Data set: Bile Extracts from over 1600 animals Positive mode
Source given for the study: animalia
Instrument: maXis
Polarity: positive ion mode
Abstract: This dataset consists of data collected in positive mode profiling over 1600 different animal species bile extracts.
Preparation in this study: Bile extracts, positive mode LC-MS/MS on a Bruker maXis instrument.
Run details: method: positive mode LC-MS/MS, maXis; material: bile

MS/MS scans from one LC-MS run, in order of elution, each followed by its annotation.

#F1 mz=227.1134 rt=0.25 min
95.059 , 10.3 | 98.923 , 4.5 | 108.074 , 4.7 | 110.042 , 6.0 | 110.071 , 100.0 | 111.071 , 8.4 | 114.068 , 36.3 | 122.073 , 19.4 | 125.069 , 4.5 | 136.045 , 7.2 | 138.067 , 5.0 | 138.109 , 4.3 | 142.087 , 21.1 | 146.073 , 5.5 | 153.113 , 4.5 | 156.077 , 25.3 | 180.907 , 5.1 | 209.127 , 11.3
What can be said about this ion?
[M+H]+ of C9H14N4O3. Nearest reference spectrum Carnosine, NCCC(O)=NC(Cc1cnc[nH]1)C(=O)O; the fit is partial, so an isomer is as likely. (Peptidomimetics).
Assigned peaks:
  95.059 C5H7N2+
  110.071 C5H8N3+
  156.077 C6H10N3O2+ (loss of C3H5NO)

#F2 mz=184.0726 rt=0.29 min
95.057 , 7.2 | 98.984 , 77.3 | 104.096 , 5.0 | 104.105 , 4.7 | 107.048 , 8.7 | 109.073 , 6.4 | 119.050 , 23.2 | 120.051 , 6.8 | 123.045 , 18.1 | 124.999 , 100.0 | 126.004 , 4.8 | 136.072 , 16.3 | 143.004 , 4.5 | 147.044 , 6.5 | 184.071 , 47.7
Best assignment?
Ion formula C5H15NO4P+; adduct and structure open. Confidence 0.99.
Assigned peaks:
  98.984 H4O4P+ (loss of C5H11N)
  124.999 C2H6O4P+ (loss of C3H9N)
  184.071 C5H15NO4P+ (precursor)

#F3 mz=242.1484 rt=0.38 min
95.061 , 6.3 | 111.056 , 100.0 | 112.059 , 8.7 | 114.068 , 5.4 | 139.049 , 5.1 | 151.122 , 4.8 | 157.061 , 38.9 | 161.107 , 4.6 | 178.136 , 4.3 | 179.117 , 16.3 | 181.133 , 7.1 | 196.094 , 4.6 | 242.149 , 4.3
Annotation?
C11H20N3O3+; most likely C11H19N3O3 as [M+H]+. No structure assigned. Confidence 0.90.
Assigned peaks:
  95.061 C5H7N2+
  111.056 C5H7N2O+
  139.049 C6H7N2O2+
  151.122 C9H15N2+ (loss of C2H5NO3)
  157.061 C6H9N2O3+ (loss of C5H11N)
  161.107 C10H13N2+ (loss of CH7NO3)
  179.117 C10H15N2O+ (loss of CH5NO2)
  181.133 C10H17N2O+ (loss of CH3NO2)
  242.149 C11H20N3O3+ (precursor)
Structure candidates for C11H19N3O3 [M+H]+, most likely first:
  leuhistin, CC(C)CC(N)C(O)(Cc1c[nH]cn1)C(=O)O 58%
  other 42%

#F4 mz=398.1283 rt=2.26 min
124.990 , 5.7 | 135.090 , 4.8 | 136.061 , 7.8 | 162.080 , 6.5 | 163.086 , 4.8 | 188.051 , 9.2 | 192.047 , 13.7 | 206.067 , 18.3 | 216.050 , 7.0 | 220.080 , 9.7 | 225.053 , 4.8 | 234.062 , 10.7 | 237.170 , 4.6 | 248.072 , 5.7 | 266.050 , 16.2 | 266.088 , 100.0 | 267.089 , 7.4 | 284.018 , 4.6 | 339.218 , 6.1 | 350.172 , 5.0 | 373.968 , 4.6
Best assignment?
C15H20N5O8+; most likely C15H19N5O8 as [M+H]+. No structure assigned. Likely class: Purine nucleosides. Confidence 0.91.
Assigned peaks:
  135.090 C8H11N2+
  163.086 C9H11N2O+
  220.080 C8H14NO6+
  266.050 C9H8N5O5+
  266.088 C10H12N5O4+
Structure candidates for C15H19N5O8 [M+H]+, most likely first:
  COC(=O)C(CC(=O)O)Nc1ncnc2c1ncn2C1OC(CO)C(O)C1O (in silico) 16%
  COC(=O)CC(Nc1ncnc2c1ncn2C1OC(CO)C(O)C1O)C(=O)O (in silico) 6%
  other 78%

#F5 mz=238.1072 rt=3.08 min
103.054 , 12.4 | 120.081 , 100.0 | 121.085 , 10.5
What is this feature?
N-lactoyl-phenylalanine, CC(O)C(=O)NC(Cc1ccccc1)C(=O)O; C12H15NO4, [M+H]+. No standard was run. Likely class: Carboxylic acids and derivatives. Confidence 0.90.
Assigned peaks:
  103.054 C8H7+
  120.081 C8H10N+ phenylalanine immonium
Structure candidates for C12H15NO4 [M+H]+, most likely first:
  N-lactoyl-phenylalanine, CC(O)C(=O)NC(Cc1ccccc1)C(=O)O 90%
  other 10%

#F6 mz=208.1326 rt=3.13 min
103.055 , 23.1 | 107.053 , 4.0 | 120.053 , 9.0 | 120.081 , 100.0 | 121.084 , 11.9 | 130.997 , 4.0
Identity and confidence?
Ion formula C12H18NO2+; adduct and structure open. Likely class: Carboxylic acids and derivatives. Confidence 0.95.
Assigned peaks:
  103.055 C8H7+
  120.081 C8H10N+ (loss of C4H8O2)

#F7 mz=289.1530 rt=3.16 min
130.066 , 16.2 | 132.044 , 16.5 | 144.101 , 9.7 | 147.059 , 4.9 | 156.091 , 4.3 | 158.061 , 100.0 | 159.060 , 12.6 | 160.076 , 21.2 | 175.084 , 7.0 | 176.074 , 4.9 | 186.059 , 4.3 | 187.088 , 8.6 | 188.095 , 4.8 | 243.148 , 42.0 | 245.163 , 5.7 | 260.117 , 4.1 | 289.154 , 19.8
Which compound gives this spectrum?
C16H21N2O3+; most likely C16H20N2O3 as [M+H]+. No structure assigned. Likely class: Carboxylic acids and derivatives. Confidence 0.95.
Assigned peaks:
  130.066 C9H8N+
  132.044 C8H6NO+
  144.101 C7H14NO2+
  158.061 C10H8NO+
  160.076 C10H10NO+
  187.088 C11H11N2O+
  243.148 C15H19N2O+ (loss of CH2O2)
  245.163 C15H21N2O+ (loss of CO2)
  289.154 C16H21N2O3+ (precursor)
Structure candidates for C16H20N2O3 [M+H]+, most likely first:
  CC(C)CC1NC(C(=O)O)CC12C(=O)Nc1ccccc12 (in silico) 18%
  other 82%

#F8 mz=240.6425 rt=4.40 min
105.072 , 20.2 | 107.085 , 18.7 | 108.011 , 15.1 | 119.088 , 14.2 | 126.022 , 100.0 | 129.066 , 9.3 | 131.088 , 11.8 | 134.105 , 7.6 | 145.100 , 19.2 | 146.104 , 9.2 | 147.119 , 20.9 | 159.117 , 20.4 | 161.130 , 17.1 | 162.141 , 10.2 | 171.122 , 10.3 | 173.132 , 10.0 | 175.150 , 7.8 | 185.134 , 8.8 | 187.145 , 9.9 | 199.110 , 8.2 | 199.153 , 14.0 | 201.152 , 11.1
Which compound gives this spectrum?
Unassigned.

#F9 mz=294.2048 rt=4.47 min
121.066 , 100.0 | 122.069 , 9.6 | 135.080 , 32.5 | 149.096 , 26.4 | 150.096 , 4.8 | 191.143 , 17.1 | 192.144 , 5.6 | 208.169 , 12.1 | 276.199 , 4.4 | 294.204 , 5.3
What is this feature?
Formula C17H27NO3, ion [M+H]+. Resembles Embutramide (CCC(CC)(CNC(=O)CCCO)c1cccc(OC)c1) but not peak for peak; possibly an isomer. (Benzene and substituted derivatives).
Assigned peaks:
  121.066 C8H9O+
  135.080 C9H11O+
  149.096 C10H13O+
  191.143 C13H19O+
  208.169 C13H22NO+ (loss of C4H6O2)
  294.204 C17H28NO3+ (precursor)

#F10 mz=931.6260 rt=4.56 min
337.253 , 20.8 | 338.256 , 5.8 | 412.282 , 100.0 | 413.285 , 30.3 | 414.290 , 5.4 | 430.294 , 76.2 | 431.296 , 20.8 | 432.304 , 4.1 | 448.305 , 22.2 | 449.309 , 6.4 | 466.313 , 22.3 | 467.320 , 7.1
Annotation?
Ion formula C52H87N2O12+; adduct and structure open. Likely class: Steroids and steroid derivatives. Confidence 1.00.
Assigned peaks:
  337.253 C24H33O+
  412.282 C26H38NO3+
  430.294 C26H40NO4+
  448.305 C26H42NO5+
  467.320 C23H47O9+
Structure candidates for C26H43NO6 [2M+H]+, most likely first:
  glycocholic acid, CC(CCC(=O)NCC(=O)O)C1CCC2C3C(O)CC4CC(O)CCC4(C)C3CC(O)C12C 30%
  other 70%

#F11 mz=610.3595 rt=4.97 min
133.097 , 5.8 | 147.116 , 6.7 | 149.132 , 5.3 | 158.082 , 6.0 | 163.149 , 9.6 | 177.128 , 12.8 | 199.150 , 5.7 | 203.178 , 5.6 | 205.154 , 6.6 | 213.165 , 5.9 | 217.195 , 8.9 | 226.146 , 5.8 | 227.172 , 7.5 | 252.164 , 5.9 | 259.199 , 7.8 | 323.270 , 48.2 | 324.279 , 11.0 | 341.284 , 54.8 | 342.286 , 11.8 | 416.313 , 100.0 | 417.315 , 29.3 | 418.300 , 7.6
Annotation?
Ion formula C32H52NO10+; adduct and structure open. Likely class: Steroids and steroid derivatives. Confidence 1.00.
Assigned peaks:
  147.116 C11H15+
  149.132 C11H17+
  158.082 C7H12NO3+
  163.149 C12H19+
  177.128 C12H17O+
  203.178 C15H23+
  213.165 C16H21+
  217.195 C16H25+
  226.146 C12H20NO3+
  323.270 C24H35+
  341.284 C24H37O+

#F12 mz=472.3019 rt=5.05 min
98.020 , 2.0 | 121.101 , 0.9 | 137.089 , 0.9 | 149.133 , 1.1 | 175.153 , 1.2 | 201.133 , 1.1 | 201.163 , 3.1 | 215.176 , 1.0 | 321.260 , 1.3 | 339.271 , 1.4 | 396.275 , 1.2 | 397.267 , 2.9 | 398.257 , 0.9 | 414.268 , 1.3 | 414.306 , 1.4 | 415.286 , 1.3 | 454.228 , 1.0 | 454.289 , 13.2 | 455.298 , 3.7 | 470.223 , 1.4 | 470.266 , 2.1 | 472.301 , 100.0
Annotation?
Glycoursodeoxycholic acid, CC(CCC(=O)NCC(=O)O)C1CCC2C3C(O)CC4CC(O)CCC4(C)C3CCC12C or a close isomer (C26H43NO5, [M+Na]+). Likely class: Steroids and steroid derivatives. Confidence 0.93.
Assigned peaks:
  98.020 C2H5NNaO2+
  121.101 C9H13+
  149.133 C11H17+
  415.286 C26H39O4+ (loss of H4NNaO)
  454.289 C26H41NNaO4+ (loss of H2O)
  472.301 C26H43NNaO5+ (precursor)
Structure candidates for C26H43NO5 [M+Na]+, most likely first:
  Glycoursodeoxycholic acid, CC(CCC(=O)NCC(=O)O)C1CCC2C3C(O)CC4CC(O)CCC4(C)C3CCC12C 48%
  Glycohyodeoxycholic acid, CC(CCC(=O)NCC(=O)O)C1CCC2C3CC(O)C4CC(O)CCC4(C)C3CCC12C 12%
  glycodeoxycholic acid, CC(CCC(=O)NCC(=O)O)C1CCC2C3CCC4CC(O)CCC4(C)C3CC(O)C12C 11%
  other 29%

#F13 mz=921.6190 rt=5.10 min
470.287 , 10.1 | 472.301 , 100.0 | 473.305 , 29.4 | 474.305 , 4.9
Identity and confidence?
Ion formula C52H86N2NaO10+; adduct and structure open. Likely class: Steroids and steroid derivatives. Confidence 0.99.

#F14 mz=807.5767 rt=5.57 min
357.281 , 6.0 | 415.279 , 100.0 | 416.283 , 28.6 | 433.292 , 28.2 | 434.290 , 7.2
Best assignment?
Ion formula C48H80NaO8+; adduct and structure open. Likely class: Steroids and steroid derivatives. Confidence 1.00.
Assigned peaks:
  357.281 C24H37O2+
  415.279 C24H40NaO4+

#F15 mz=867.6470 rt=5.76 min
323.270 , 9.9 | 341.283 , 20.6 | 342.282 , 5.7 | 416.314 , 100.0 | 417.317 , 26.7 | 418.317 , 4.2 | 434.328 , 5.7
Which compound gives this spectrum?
Ion formula C52H87N2O8+; adduct and structure open. Likely class: Steroids and steroid derivatives. Confidence 0.98.
Assigned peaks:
  416.314 C26H42NO3+
  434.328 C26H44NO4+

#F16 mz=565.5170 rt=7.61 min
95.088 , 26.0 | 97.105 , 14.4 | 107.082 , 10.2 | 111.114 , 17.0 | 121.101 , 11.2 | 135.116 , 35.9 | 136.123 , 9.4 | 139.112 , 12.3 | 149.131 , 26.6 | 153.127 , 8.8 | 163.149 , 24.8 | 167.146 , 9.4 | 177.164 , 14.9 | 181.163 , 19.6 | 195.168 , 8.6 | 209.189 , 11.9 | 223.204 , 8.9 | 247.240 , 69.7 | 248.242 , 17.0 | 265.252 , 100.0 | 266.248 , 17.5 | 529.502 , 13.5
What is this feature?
Ion formula C36H69O4+; adduct and structure open. Likely class: Fatty Acyls. Confidence 1.00.
Assigned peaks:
  121.101 C9H13+
  135.116 C10H15+
  139.112 C9H15O+
  149.131 C11H17+
  153.127 C10H17O+
  163.149 C12H19+
  177.164 C13H21+
  209.189 C14H25O+
  223.204 C15H27O+
  247.240 C18H31+
  265.252 C18H33O+
  529.502 C36H65O2+ (loss of 2 H2O)

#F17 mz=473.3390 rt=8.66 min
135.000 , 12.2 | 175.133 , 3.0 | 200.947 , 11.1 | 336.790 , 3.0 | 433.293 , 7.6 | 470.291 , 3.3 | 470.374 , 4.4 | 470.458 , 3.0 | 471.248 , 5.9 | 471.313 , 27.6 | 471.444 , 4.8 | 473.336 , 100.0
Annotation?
No annotation.

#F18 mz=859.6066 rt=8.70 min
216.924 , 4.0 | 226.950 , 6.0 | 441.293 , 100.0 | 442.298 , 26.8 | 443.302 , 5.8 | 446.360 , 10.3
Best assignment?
Ion formula C52H84NaO8+; adduct and structure open. Likely class: Benzene and substituted derivatives. Confidence 0.99.
Assigned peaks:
  441.293 C26H42NaO4+
Structure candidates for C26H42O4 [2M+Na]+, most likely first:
  Diisononyl phthalate, CC(C)CCCCCCOC(=O)c1ccccc1C(=O)OCCCCCCC(C)C 30%
  Bis(3,5,5-trimethylhexyl) phthalate, CC(CCOC(=O)c1ccccc1C(=O)OCCC(C)CC(C)(C)C)CC(C)(C)C 11%
  Dinonyl phthalate, CCCCCCCCCOC(=O)c1ccccc1C(=O)OCCCCCCCCC 10%
  bis(2,4-dimethylheptyl) benzene-1,2-dicarboxylate, CCCC(C)CC(C)COC(=O)c1ccccc1C(=O)OCC(C)CC(C)CCC 8%
  bis(2,6-dimethylheptyl) benzene-1,2-dicarboxylate, CC(C)CCCC(C)COC(=O)c1ccccc1C(=O)OCC(C)CCCC(C)C 4%
  other 37%
